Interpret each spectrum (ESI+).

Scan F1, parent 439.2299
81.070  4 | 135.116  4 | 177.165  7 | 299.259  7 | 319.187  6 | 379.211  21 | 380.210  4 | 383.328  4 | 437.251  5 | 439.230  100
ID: Ion C21H36NaO8+, likely [M+Na]+ of C21H36O8; structure open. Retention time: 3.9 min.
Peaks:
439.230 C21H36NaO8+ precursor
379.211 C21H31O6+ (H5NaO2 lost)
319.187 C17H28NaO4+ (C4H8O4 lost)
299.259 C18H35O3+ (C3HNaO5 lost)
135.116 C10H15+
81.070 C6H9+

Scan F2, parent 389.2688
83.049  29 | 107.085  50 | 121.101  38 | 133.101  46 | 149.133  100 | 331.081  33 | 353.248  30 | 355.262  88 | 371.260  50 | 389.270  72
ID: Ion formula C24H37O4+; adduct and structure open. Retention time: 3.5 min.
Peaks:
389.270 C24H37O4+ precursor
353.248 C24H33O2+ (2 H2O lost)
149.133 C11H17+
133.101 C10H13+
121.101 C9H13+
107.085 C8H11+
83.049 C5H7O+
Candidates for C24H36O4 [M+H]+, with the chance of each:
3,7-Diketocholanic acid, CC(CCC(=O)O)C1CCC2C3C(=O)CC4CC(=O)CCC4(C)C3CCC12C, p=0.08
3beta-Hydroxy-11-oxo-5beta-chol-8-en-24-oic Acid, CC(CCC(=O)O)C1CCC2C3=C(C(=O)CC21C)C1(C)CCC(O)CC1CC3, p=0.04
3,6-Diketocholanic acid, CC(CCC(=O)O)C1CCC2C3CC(=O)C4CC(=O)CCC4(C)C3CCC12C, p=0.04
none of these, p=0.84

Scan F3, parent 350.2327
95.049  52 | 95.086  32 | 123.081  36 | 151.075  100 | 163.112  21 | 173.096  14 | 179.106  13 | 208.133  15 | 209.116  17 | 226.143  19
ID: Ion formula C20H32NO4+; adduct and structure open. Retention time: 3.3 min.
Peaks:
226.143 C12H20NO3+ (C8H12O lost)
209.116 C12H17O3+ (C8H15NO lost)
208.133 C12H18NO2+ (C8H14O2 lost)
179.106 C11H15O2+ (C9H17NO2 lost)
173.096 C12H13O+ (C8H19NO3 lost)
163.112 C11H15O+ (C9H17NO3 lost)
151.075 C9H11O2+ (C11H21NO2 lost)
123.081 C8H11O+
95.086 C7H11+
95.049 C6H7O+

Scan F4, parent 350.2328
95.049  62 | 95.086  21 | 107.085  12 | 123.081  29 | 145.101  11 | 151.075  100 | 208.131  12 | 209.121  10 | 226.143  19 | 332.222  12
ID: Ion formula C20H32NO4+; adduct and structure open. Retention time: 3.3 min.
Peaks:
332.222 C20H30NO3+ (H2O lost)
226.143 C12H20NO3+ (C8H12O lost)
151.075 C9H11O2+ (C11H21NO2 lost)
145.101 C11H13+
123.081 C8H11O+
107.085 C8H11+
95.086 C7H11+
95.049 C6H7O+

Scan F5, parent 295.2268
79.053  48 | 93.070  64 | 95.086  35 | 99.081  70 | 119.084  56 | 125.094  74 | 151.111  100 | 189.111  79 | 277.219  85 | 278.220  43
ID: Ion formula C18H31O3+; adduct and structure open. Retention time: 3.5 min.
Peaks:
151.111 C10H15O+ (C8H16O2 lost)
119.084 C9H11+ (C9H20O3 lost)
99.081 C6H11O+ (C12H20O2 lost)
95.086 C7H11+
93.070 C7H9+
79.053 C6H7+

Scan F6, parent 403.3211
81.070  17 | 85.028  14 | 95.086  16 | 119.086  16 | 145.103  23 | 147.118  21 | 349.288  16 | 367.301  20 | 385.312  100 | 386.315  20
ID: Ion formula C26H43O3+; adduct and structure open. Likely class: Steroids and steroid derivatives. Retention time: 3.1 min.
Peaks:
385.312 C26H41O2+ (H2O lost)
349.288 C26H37+ (3 H2O lost)
147.118 C11H15+
119.086 C9H11+
85.028 C4H5O2+
81.070 C6H9+

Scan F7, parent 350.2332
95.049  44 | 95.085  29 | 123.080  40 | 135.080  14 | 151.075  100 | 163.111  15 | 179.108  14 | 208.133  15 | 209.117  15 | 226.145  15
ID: Ion formula C20H32NO4+; adduct and structure open. Retention time: 3.3 min.
Peaks:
226.145 C12H20NO3+ (C8H12O lost)
209.117 C12H17O3+ (C8H15NO lost)
208.133 C12H18NO2+ (C8H14O2 lost)
163.111 C11H15O+ (C9H17NO3 lost)
151.075 C9H11O2+ (C11H21NO2 lost)
135.080 C9H11O+
123.080 C8H11O+
95.085 C7H11+
95.049 C6H7O+

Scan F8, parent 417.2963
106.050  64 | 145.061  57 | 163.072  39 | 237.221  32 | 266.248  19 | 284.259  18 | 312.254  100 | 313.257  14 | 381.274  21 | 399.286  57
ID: Ion C21H41N2O6+, likely [M+H]+ of C21H40N2O6; structure open. Likely class: Carboxylic acids and derivatives. Retention time: 4.0 min.
Peaks:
399.286 C21H39N2O5+ (H2O lost)
381.274 C21H37N2O4+ (2 H2O lost)
312.254 C18H34NO3+ (C3H7NO3 lost)
284.259 C17H34NO2+ (C4H7NO4 lost)
266.248 C17H32NO+ (C4H9NO5 lost)
237.221 C16H29O+ (C5H12N2O5 lost)
163.072 C5H11N2O4+
145.061 C5H9N2O3+
106.050 C3H8NO3+
Candidates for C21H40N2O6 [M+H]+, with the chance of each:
CCCCCCCCCCCCCC(O)CC(=O)NCC(=O)NC(CO)C(=O)O (in silico), p=0.20
CC(C)CCCCCCCCCCC(O)CC(=O)NCC(=O)NC(CO)C(=O)O (in silico), p=0.04
none of these, p=0.76

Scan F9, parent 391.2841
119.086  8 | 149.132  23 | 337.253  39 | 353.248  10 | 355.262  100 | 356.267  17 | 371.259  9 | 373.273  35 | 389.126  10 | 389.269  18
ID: Ion formula C24H39O4+; adduct and structure open. Likely class: Steroids and steroid derivatives. Retention time: 3.5 min.
Peaks:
373.273 C24H37O3+ (H2O lost)
355.262 C24H35O2+ (2 H2O lost)
337.253 C24H33O+ (3 H2O lost)
149.132 C11H17+
119.086 C9H11+

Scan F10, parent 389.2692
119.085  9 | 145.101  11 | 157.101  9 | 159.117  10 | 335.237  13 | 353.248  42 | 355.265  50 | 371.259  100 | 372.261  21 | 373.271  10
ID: Ion formula C24H37O4+; adduct and structure open. Likely class: Steroids and steroid derivatives. Retention time: 3.2 min.
Peaks:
371.259 C24H35O3+ (H2O lost)
353.248 C24H33O2+ (2 H2O lost)
335.237 C24H31O+ (3 H2O lost)
159.117 C12H15+
157.101 C12H13+
145.101 C11H13+
119.085 C9H11+

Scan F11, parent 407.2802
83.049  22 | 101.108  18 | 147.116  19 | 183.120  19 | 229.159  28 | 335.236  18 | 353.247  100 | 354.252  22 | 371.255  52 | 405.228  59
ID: Ion C24H39O5+, likely [M+H]+ of C24H38O5; structure open. Retention time: 3.4 min.
Peaks:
371.255 C24H35O3+ (2 H2O lost)
353.247 C24H33O2+ (3 H2O lost)
335.236 C24H31O+ (H8O4 lost)
229.159 C16H21O+ (C8H18O4 lost)
147.116 C11H15+
83.049 C5H7O+
Candidates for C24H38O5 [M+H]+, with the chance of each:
3-Dehydrocholic acid, CC(CCC(=O)O)C1CCC2C3C(O)CC4CC(=O)CCC4(C)C3CC(O)C12C, p=0.37
3alpha,12beta-Dihydroxy-11-oxo-5beta-cholan-24-oic Acid, CC(CCC(=O)O)C1CCC2C3CCC4CC(O)CCC4(C)C3C(=O)C(O)C12C, p=0.05
CC(CCC(=O)O)C1CCC2C3CCC4CC(O)CC(=O)C4(C)C3CC(O)C12C, p=0.05
6beta,12alpha-Dihydroxy-3-oxo-5beta-cholan-24-oic Acid, CC(CCC(=O)O)C1CCC2C3CC(O)C4CC(=O)CCC4(C)C3CC(O)C12C, p=0.03
none of these, p=0.50

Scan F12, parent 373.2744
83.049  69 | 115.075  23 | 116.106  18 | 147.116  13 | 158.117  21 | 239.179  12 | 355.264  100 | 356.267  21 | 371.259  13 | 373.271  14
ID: Ion formula C24H37O3+; adduct and structure open. Likely class: Steroids and steroid derivatives. Retention time: 3.4 min.
Peaks:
373.271 C24H37O3+ precursor
355.264 C24H35O2+ (H2O lost)
239.179 C18H23+ (C6H14O3 lost)
147.116 C11H15+
115.075 C6H11O2+
83.049 C5H7O+

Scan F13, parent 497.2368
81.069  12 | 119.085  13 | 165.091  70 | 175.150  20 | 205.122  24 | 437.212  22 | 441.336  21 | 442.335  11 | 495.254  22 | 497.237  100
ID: Ion formula C25H37O10+; adduct and structure open. Retention time: 3.6 min.
Peaks:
497.237 C25H37O10+ precursor
205.122 C13H17O2+
165.091 C10H13O2+
119.085 C9H11+
81.069 C6H9+

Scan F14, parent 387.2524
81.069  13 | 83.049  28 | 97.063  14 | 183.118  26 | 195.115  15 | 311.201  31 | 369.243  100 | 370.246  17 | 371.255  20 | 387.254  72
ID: Ion formula C24H35O4+; adduct and structure open. Retention time: 3.4 min.
Peaks:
387.254 C24H35O4+ precursor
369.243 C24H33O3+ (H2O lost)
311.201 C21H27O2+ (C3H8O2 lost)
195.115 C15H15+ (C9H20O4 lost)
97.063 C6H9O+
83.049 C5H7O+
81.069 C6H9+
Candidates, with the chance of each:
12alpha-hydroxy-3-oxochola-4,6-dien-24-oate, CC(CCC(=O)O)C1CCC2C3C=CC4=CC(=O)CCC4(C)C3CC(O)C12C as [M+H]+, p=0.30
7alpha,12alpha-dihydroxy-3-oxochol-4-en-24-oate, CC(CCC(=O)O)C1CCC2C3C(O)CC4=CC(=O)CCC4(C)C3CC(O)C12C as [M+H-H2O]+, p=0.05
none of these, p=0.65

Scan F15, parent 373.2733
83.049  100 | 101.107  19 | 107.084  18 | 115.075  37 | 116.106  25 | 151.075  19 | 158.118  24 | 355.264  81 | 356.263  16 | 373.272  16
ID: Ion formula C24H37O3+; adduct and structure open. Retention time: 3.6 min.
Peaks:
373.272 C24H37O3+ precursor
355.264 C24H35O2+ (H2O lost)
151.075 C9H11O2+
115.075 C6H11O2+
83.049 C5H7O+

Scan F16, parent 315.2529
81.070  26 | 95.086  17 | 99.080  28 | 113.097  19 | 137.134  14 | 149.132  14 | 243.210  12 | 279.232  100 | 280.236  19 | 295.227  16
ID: Ion formula probably C18H35O4+. Retention time: 3.7 min.
Peaks:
279.232 C18H31O2+ (2 H2O lost)
243.210 C18H27+ (H8O4 lost)
149.132 C11H17+ (C7H18O4 lost)
113.097 C7H13O+
99.080 C6H11O+
95.086 C7H11+
81.070 C6H9+

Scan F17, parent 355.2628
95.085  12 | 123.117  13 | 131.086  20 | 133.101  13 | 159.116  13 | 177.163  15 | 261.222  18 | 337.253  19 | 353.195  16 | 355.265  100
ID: Ion formula C24H35O2+; adduct and structure open. Retention time: 3.9 min.
Peaks:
355.265 C24H35O2+ precursor
337.253 C24H33O+ (H2O lost)
261.222 C18H29O+ (C6H6O lost)
177.163 C13H21+ (C11H14O2 lost)
159.116 C12H15+ (C12H20O2 lost)
133.101 C10H13+
131.086 C10H11+
123.117 C9H15+
95.085 C7H11+

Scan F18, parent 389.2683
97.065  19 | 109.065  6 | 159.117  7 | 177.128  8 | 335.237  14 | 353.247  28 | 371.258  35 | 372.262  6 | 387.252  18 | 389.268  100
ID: Ion formula C24H37O4+; adduct and structure open. Likely class: Steroids and steroid derivatives. Retention time: 3.4 min.
Peaks:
389.268 C24H37O4+ precursor
371.258 C24H35O3+ (H2O lost)
353.247 C24H33O2+ (2 H2O lost)
335.237 C24H31O+ (3 H2O lost)
177.128 C12H17O+
159.117 C12H15+
109.065 C7H9O+
97.065 C6H9O+

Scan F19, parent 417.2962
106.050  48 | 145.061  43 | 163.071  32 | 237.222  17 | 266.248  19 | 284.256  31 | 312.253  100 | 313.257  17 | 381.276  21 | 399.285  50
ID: Ion C21H41N2O6+, likely [M+H]+ of C21H40N2O6; structure open. Likely class: Carboxylic acids and derivatives. Retention time: 4.0 min.
Peaks:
399.285 C21H39N2O5+ (H2O lost)
381.276 C21H37N2O4+ (2 H2O lost)
312.253 C18H34NO3+ (C3H7NO3 lost)
284.256 C17H34NO2+ (C4H7NO4 lost)
266.248 C17H32NO+ (C4H9NO5 lost)
237.222 C16H29O+ (C5H12N2O5 lost)
163.071 C5H11N2O4+
145.061 C5H9N2O3+
106.050 C3H8NO3+
Candidates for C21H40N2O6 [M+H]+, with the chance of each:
CCCCCCCCCCCCCC(O)CC(=O)NCC(=O)NC(CO)C(=O)O (in silico), p=0.20
CC(C)CCCCCCCCCCC(O)CC(=O)NCC(=O)NC(CO)C(=O)O (in silico), p=0.04
none of these, p=0.76

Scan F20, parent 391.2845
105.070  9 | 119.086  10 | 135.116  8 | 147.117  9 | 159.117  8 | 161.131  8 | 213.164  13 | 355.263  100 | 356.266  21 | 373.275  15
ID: Ion formula C24H39O4+; adduct and structure open. Likely class: Steroids and steroid derivatives. Retention time: 3.2 min.
Peaks:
373.275 C24H37O3+ (H2O lost)
355.263 C24H35O2+ (2 H2O lost)
213.164 C16H21+ (C8H18O4 lost)
161.131 C12H17+
159.117 C12H15+
147.117 C11H15+
135.116 C10H15+
119.086 C9H11+
105.070 C8H9+

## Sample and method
Organism: Homo sapiens
MS platform: maXis
Sample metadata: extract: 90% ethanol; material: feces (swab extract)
Project: AMG 500 09202016
